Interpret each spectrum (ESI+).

{"Title": "F1", "ParentMz": 836.7650, "Z": "1+", "mz": [184.0741, 299.2584, 535.4630, 537.4856, 549.4842, 551.4986, 563.4999, 565.5160, 577.5167, 579.5323, 591.5368, 819.7421, 834.1143, 836.7672], "int": [1, 1, 2, 33, 6, 11, 57, 6, 25, 2, 3, 2, 1, 100], "ion": ["", "", "", "C34H65O4+", "", "", "", "C36H69O4+", "C37H69O4+", "", "C38H71O4+", "", "", "precursor"]}
Annotation: triacylglycerol; TG 49:1; C52H98O6; [M+NH4]+. Retention 10.5 min.

{"Title": "F2", "ParentMz": 369.3513, "Z": "1+", "mz": [81.0725, 95.0876, 109.1027, 119.0867, 133.1019, 135.1176, 147.1172, 149.1330, 161.1331, 175.1485, 215.1797, 243.2101, 259.2421, 369.3513], "int": [6, 7, 6, 6, 8, 12, 23, 8, 21, 10, 7, 6, 6, 100], "ion": ["", "", "C8H13+", "C9H11+", "C10H13+", "C10H15+", "C11H15+", "C11H17+", "C12H17+", "C13H19+ (loss of C14H26)", "C16H23+ (loss of C11H22)", "C18H27+ (loss of C9H18)", "C19H31+ (loss of C8H14)", "precursor"]}
Annotation: Ion formula C27H45+; adduct and structure open. Class: Steroids and steroid derivatives. Confidence 1.00. Retention 10.6 min.

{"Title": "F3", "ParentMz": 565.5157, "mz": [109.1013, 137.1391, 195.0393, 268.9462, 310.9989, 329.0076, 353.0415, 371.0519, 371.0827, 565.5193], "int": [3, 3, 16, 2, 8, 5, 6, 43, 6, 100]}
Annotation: Unknown. Retention 10.7 min.

{"Title": "F4", "ParentMz": 984.8884, "Z": "1+", "mz": [599.5031, 601.5182, 602.5276, 603.5269, 627.5430, 683.5889, 685.6087, 686.6255, 687.6270, 689.6440, 713.6445, 967.8744, 981.7677, 984.8936], "int": [12, 7, 1, 2, 1, 1, 9, 1, 25, 3, 1, 8, 1, 100], "ion": ["C39H67O4+", "C39H69O4+", "", "", "", "", "", "", "C45H83O4+", "C45H85O4+", "", "C63H115O6+ (loss of NH3)", "", "precursor"]}
Annotation: triacylglycerol; TG 60:4; C63H114O6; [M+NH4]+. Retention 11.1 min.

{"Title": "F5", "ParentMz": 926.8121, "Z": "1+", "mz": [297.2582, 315.2686, 339.2896, 577.5176, 601.5177, 603.5325, 625.5167, 627.5324, 629.5480, 653.5479, 891.7761, 909.7867, 923.8726, 926.8125], "int": [3, 8, 4, 49, 8, 23, 11, 50, 16, 44, 5, 43, 4, 100], "ion": ["C22H33+", "C22H35O+", "C21H39O3+", "C37H69O4+", "C39H69O4+", "C39H71O4+", "C41H69O4+", "C41H71O4+", "C41H73O4+", "C43H73O4+", "C59H103O5+ (loss of H2O + NH3)", "C59H105O6+ (loss of NH3)", "", "precursor"]}
Annotation: Level 3: TG 56:5 | C59H104O6 | [M+NH4]+. Retention 10.5 min.

{"Title": "F6", "ParentMz": 718.6493, "Z": "1+", "mz": [135.1161, 147.1167, 229.1946, 243.2117, 313.2880, 369.3511, 397.3868, 718.6450], "int": [4, 4, 2, 2, 3, 100, 10, 32], "ion": ["", "", "", "", "", "C27H45+", "C29H49+", "precursor"]}
Annotation: Lipid: CE 22:4 (C49H80O2, [M+NH4]+). Retention 10.8 min.

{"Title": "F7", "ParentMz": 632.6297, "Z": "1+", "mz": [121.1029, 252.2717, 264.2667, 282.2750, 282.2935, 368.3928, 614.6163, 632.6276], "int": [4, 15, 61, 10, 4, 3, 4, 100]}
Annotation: Head-group and chain ions give ceramide: Cer 18:1;O2/24:0, C42H83NO3, [M+H-H2O]+. Retention 10.7 min.

{"Title": "F8", "ParentMz": 876.7985, "Z": "1+", "mz": [265.2528, 575.5018, 577.5168, 578.5385, 579.5303, 603.5320, 605.5463, 859.7715, 874.0125, 876.7971], "int": [4, 19, 100, 3, 16, 88, 3, 7, 3, 52], "ion": ["C18H33O+", "C37H67O4+", "C37H69O4+", "", "", "C39H71O4+", "", "C55H103O6+ (loss of NH3)", "", "precursor"]}
Annotation: Lipid: TG 52:2 (C55H102O6, [M+NH4]+). Retention 10.6 min.

{"Title": "F9", "ParentMz": 894.8423, "Z": "1+", "mz": [551.4899, 565.5188, 579.5301, 593.5492, 607.5604, 621.5812, 635.5942, 649.6051, 649.6403, 859.7018, 877.7828, 894.8448], "int": [1, 4, 29, 9, 52, 7, 5, 1, 2, 5, 2, 100], "ion": ["", "C36H69O4+", "", "C38H73O4+", "", "C40H77O4+", "C41H79O4+", "", "", "", "", "precursor"]}
Annotation: Lipid: TG 53:0 (C56H108O6, [M+NH4]+). Retention 11.1 min.

{"Title": "F10", "ParentMz": 918.8466, "Z": "1+", "mz": [549.4882, 575.5021, 577.5181, 579.5232, 603.5285, 603.5544, 605.5475, 617.5500, 619.5627, 621.5879, 645.5813, 647.5932, 858.7007, 918.8423], "int": [1, 2, 19, 2, 2, 2, 6, 6, 22, 2, 21, 2, 1, 100], "ion": ["C35H65O4+", "C37H67O4+", "C37H69O4+", "", "", "C36H75O6+", "C39H73O4+", "C40H73O4+", "C40H75O4+", "C40H77O4+", "C42H77O4+", "", "", "precursor"]}
Annotation: triacylglycerol; TG 55:2; C58H108O6; [M+NH4]+. Retention 11.0 min.

{"Title": "F11", "ParentMz": 864.7993, "Z": "1+", "mz": [265.2523, 551.5021, 563.4991, 565.5150, 577.5165, 579.5293, 591.5319, 605.5507, 864.7967], "int": [1, 5, 10, 39, 35, 4, 46, 5, 100], "ion": ["", "C35H67O4+", "", "", "C37H69O4+", "", "C38H71O4+", "C39H73O4+", "precursor"]}
Annotation: [M+NH4]+ of TG 51:1, C54H102O6 (rule-based lipid annotation). Retention 10.7 min.

{"Title": "F12", "ParentMz": 932.8619, "Z": "1+", "mz": [575.5009, 577.5163, 578.5210, 579.5274, 603.5306, 605.5484, 631.5633, 632.5661, 633.5774, 635.5917, 659.5930, 661.6126, 915.8369, 932.8591], "int": [8, 8, 1, 1, 7, 3, 6, 1, 19, 10, 15, 2, 1, 100], "ion": ["C37H67O4+", "C37H69O4+", "", "", "", "C39H73O4+", "C41H75O4+", "", "", "", "", "C43H81O4+", "C59H111O6+ (loss of NH3)", "precursor"]}
Annotation: [M+NH4]+ of TG 56:2, C59H110O6 (rule-based lipid annotation). Retention 11.1 min.

{"Title": "F13", "ParentMz": 962.9047, "Z": "1+", "mz": [549.4892, 577.5190, 605.5482, 633.5820, 661.6089, 663.6276, 689.6432, 691.6556, 877.7255, 880.7426, 927.7926, 945.8105, 945.8890, 962.9054], "int": [2, 22, 3, 1, 4, 22, 28, 4, 2, 2, 5, 3, 1, 100], "ion": ["C35H65O4+", "C37H69O4+", "C39H73O4+", "C41H77O4+", "", "C43H83O4+", "C45H85O4+", "", "", "", "", "", "C61H117O6+ (loss of NH3)", "precursor"]}
Annotation: Level 3: TG 58:1 | C61H116O6 | [M+NH4]+. Retention 11.5 min.

{"Title": "F14", "ParentMz": 972.8892, "Z": "1+", "mz": [339.2874, 575.5062, 577.5153, 603.5353, 605.5351, 649.5096, 671.5910, 672.5998, 673.6102, 675.6254, 699.6292, 964.8328, 969.7120, 972.8900], "int": [1, 2, 1, 13, 1, 1, 2, 1, 19, 4, 2, 1, 1, 100], "ion": ["", "C37H67O4+", "", "C39H71O4+", "", "", "", "", "C44H81O4+", "C44H83O4+", "C46H83O4+", "", "", "precursor"]}
Annotation: triacylglycerol; TG 59:3; C62H114O6; [M+NH4]+. Retention 11.1 min.

{"Title": "F15", "ParentMz": 654.6151, "Z": "1+", "mz": [133.1047, 147.1164, 149.1327, 177.1659, 231.2086, 369.3508, 654.6198], "int": [4, 7, 4, 4, 3, 100, 30], "ion": ["", "C11H15+", "C11H17+", "", "", "C27H45+", "precursor"]}
Annotation: cholesteryl ester; CE 17:1; C44H76O2; [M+NH4]+. Retention 10.8 min.

{"Title": "F16", "ParentMz": 952.8288, "Z": "1+", "mz": [313.2536, 339.2889, 577.5168, 603.5315, 605.5488, 625.5162, 629.5472, 631.5643, 651.5290, 653.5464, 655.5640, 679.5634, 935.8027, 952.8301], "int": [2, 2, 5, 7, 9, 3, 2, 11, 12, 17, 3, 4, 16, 100], "ion": ["C22H33O+", "C21H39O3+", "C37H69O4+", "C39H71O4+", "C39H73O4+", "C41H69O4+", "C41H73O4+", "C41H75O4+", "", "", "C43H75O4+", "C45H75O4+", "C61H107O6+ (loss of NH3)", "precursor"]}
Annotation: Level 3: TG 58:6 | C61H106O6 | [M+NH4]+. Retention 10.6 min.

{"Title": "F17", "ParentMz": 890.8137, "Z": "1+", "mz": [575.5009, 577.5180, 589.5172, 591.5333, 593.5481, 603.5338, 605.5500, 617.5492, 873.7867, 890.8143], "int": [1, 18, 7, 50, 5, 25, 3, 18, 1, 100], "ion": ["", "C37H69O4+", "C38H69O4+", "C38H71O4+", "C38H73O4+", "C39H71O4+", "C39H73O4+", "C40H73O4+", "", "precursor"]}
Annotation: Lipid: TG 53:2 (C56H104O6, [M+NH4]+). Retention 10.7 min.

{"Title": "F18", "ParentMz": 942.8433, "Z": "1+", "mz": [601.5172, 602.5225, 603.5286, 617.5551, 619.5635, 629.5502, 643.5636, 644.5697, 645.5800, 884.7750, 907.8181, 921.7906, 925.8212, 942.8440], "int": [22, 2, 2, 2, 2, 2, 19, 1, 18, 3, 2, 2, 4, 100], "ion": ["C39H69O4+", "", "", "C40H73O4+", "C40H75O4+", "C41H73O4+", "C42H75O4+", "", "C42H77O4+", "C56H102NO6+ (loss of C4H10)", "C60H107O5+ (loss of H2O + NH3)", "", "C60H109O6+ (loss of NH3)", "precursor"]}
Annotation: Level 3: TG 57:4 | C60H108O6 | [M+NH4]+. Only the total of carbons and double bonds is known. Retention 10.8 min.

{"Title": "F19", "ParentMz": 904.8298, "Z": "1+", "mz": [265.2526, 577.5175, 603.5328, 605.5483, 631.5646, 887.8029, 901.9459, 904.8297], "int": [3, 29, 65, 100, 28, 5, 2, 70], "ion": ["", "C37H69O4+", "C39H71O4+", "C39H73O4+", "C41H75O4+", "C57H107O6+ (loss of NH3)", "", "precursor"]}
Annotation: [M+NH4]+ of TG 54:2, C57H106O6 (rule-based lipid annotation). Retention 10.8 min.

{"Title": "F20", "ParentMz": 958.8746, "Z": "1+", "mz": [573.4885, 575.4990, 601.5148, 603.5338, 605.5410, 657.5795, 658.5798, 659.5945, 661.6080, 685.6038, 687.6191, 941.8514, 955.8318, 958.8771], "int": [1, 3, 9, 13, 2, 2, 2, 29, 14, 2, 3, 1, 1, 100], "ion": ["C37H65O4+", "", "", "C39H71O4+", "", "C43H77O4+", "C42H76NO4+", "C43H79O4+", "", "", "", "C61H113O6+ (loss of NH3)", "", "precursor"]}
Annotation: [M+NH4]+ of TG 58:3, C61H112O6 (rule-based lipid annotation). Retention 11.1 min.

{"Title": "F21", "ParentMz": 944.8605, "Z": "1+", "mz": [575.4982, 601.5136, 602.5162, 603.5311, 643.5625, 644.5625, 645.5798, 646.5864, 647.5911, 671.5963, 673.6025, 927.8394, 936.8153, 944.8574], "int": [6, 2, 3, 12, 3, 3, 22, 2, 4, 3, 2, 2, 2, 100], "ion": ["", "", "C38H68NO4+", "", "C42H75O4+", "C41H74NO4+", "C42H77O4+", "", "C41H77NO4+•", "C44H79O4+", "", "C60H111O6+ (loss of NH3)", "", "precursor"]}
Annotation: Lipid: TG 57:3 (C60H110O6, [M+NH4]+). Retention 10.9 min.

{"Title": "F22", "ParentMz": 914.8130, "Z": "1+", "mz": [591.5320, 599.4956, 601.5172, 603.5266, 615.5331, 617.5443, 627.5340, 632.6312, 634.6522, 641.5489, 896.8783, 897.7893, 909.7841, 914.8113], "int": [8, 4, 20, 4, 29, 20, 7, 4, 4, 5, 17, 7, 8, 100], "ion": ["C38H71O4+", "C38H65NO4+•", "C39H69O4+", "C38H69NO4+•", "C40H71O4+", "", "C41H71O4+", "C42H82NO2+", "C42H84NO2+", "C42H73O4+", "", "C58H105O6+ (loss of NH3)", "", "precursor"]}
Annotation: triacylglycerol; TG 55:4; C58H104O6; [M+NH4]+. Retention 10.6 min.

{"Title": "F23", "ParentMz": 878.8143, "Z": "1+", "mz": [265.2515, 551.5013, 575.6867, 577.5168, 579.5314, 603.6237, 605.5476, 861.7872, 876.0185, 878.8132], "int": [3, 6, 2, 93, 91, 2, 100, 4, 4, 75], "ion": ["", "C35H67O4+", "", "C37H69O4+", "C37H71O4+", "", "C39H73O4+", "", "", "precursor"]}
Annotation: Lipid: TG 52:1 (C55H104O6, [M+NH4]+). Retention 10.8 min.

{"Title": "F24", "ParentMz": 960.8879, "Z": "1+", "mz": [575.5018, 577.5158, 603.5391, 605.5477, 659.5976, 661.6122, 663.6250, 687.6270, 689.6412, 925.7651, 925.7913, 943.8060, 943.8508, 960.8914], "int": [15, 4, 5, 3, 3, 11, 13, 17, 4, 1, 5, 3, 1, 100], "ion": ["C37H67O4+", "C37H69O4+", "C39H71O4+", "C39H73O4+", "C43H79O4+", "C43H81O4+", "C43H83O4+", "C45H83O4+", "C45H85O4+", "", "", "", "", "precursor"]}
Annotation: triacylglycerol; TG 58:2; C61H114O6; [M+NH4]+. Retention 11.3 min.

{"Title": "F25", "ParentMz": 888.7975, "Z": "1+", "mz": [575.5027, 577.5200, 587.4994, 589.5174, 591.5338, 600.5038, 601.5181, 603.5327, 606.6190, 615.5303, 870.8624, 871.7714, 882.7570, 888.8004], "int": [7, 3, 2, 38, 37, 1, 32, 8, 1, 11, 3, 5, 15, 100], "ion": ["C37H67O4+", "C37H69O4+", "", "C38H69O4+", "C38H71O4+", "", "C39H69O4+", "C39H71O4+", "", "", "", "C56H103O6+ (loss of NH3)", "", "precursor"]}
Annotation: [M+NH4]+ of TG 53:3, C56H102O6 (rule-based lipid annotation). Retention 10.5 min.

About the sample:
Study organism: Homo sapiens/Rattus norvegicus
Method: QTOF positive mode
Data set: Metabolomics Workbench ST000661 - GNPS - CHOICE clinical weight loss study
